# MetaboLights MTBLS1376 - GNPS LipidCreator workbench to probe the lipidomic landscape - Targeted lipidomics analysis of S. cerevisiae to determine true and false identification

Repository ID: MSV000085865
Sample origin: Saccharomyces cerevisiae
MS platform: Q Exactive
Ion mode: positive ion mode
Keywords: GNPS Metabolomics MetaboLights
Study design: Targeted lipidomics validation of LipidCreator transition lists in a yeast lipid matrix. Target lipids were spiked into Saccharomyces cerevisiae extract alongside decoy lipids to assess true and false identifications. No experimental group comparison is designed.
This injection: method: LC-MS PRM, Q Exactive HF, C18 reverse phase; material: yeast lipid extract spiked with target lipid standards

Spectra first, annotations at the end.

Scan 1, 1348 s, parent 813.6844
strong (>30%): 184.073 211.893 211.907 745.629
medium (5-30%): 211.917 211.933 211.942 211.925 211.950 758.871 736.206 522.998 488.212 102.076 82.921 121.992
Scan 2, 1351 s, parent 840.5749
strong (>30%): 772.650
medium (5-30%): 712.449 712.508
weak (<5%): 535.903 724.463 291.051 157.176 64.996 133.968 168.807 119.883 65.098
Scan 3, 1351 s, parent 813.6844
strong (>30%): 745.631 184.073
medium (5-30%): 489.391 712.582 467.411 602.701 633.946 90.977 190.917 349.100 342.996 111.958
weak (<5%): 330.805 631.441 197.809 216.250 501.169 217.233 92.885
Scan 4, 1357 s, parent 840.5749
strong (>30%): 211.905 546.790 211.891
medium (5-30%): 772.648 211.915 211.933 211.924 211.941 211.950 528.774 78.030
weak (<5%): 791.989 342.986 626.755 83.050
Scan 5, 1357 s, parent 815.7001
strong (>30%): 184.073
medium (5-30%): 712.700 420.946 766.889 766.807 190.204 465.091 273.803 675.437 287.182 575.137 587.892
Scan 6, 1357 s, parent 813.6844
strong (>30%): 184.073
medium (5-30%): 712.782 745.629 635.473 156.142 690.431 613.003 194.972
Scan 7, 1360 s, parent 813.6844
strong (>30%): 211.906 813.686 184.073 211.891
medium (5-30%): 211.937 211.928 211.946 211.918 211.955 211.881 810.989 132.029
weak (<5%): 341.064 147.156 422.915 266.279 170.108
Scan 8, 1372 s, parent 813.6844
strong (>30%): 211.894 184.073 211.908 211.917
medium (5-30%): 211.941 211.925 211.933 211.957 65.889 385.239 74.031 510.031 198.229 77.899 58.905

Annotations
1 (813.6844): [M+H]+ of SM 42:2;O2, C47H93N2O6P (rule-based lipid annotation).
Peaks: 184.073: C5H15NO4P+
2 (840.5749): Unassigned.
3 (813.6844): SM 42:2;O2, C47H93N2O6P, [M+H]+; sphingomyelin by its class-specific fragments.
Peaks: 184.073: C5H15NO4P+
4 (840.5749): Unknown.
5 (815.7001): Fragments are those of a sphingomyelin. Mass fits SM 42:1;O2, C47H95N2O6P, as [M+H]+.
Peaks: 184.073: C5H15NO4P+
6 (813.6844): Level 3: SM 42:2;O2 | C47H93N2O6P | [M+H]+. Sum composition; the individual chains are not resolved.
Peaks: 184.073: C5H15NO4P+
7 (813.6844): Fragments are those of a sphingomyelin. Mass fits SM 42:2;O2, C47H93N2O6P, as [M+H]+.
Peaks: 813.686: precursor; 184.073: C5H15NO4P+
8 (813.6844): Level 3: SM 42:2;O2 | C47H93N2O6P | [M+H]+.
Peaks: 184.073: C5H15NO4P+
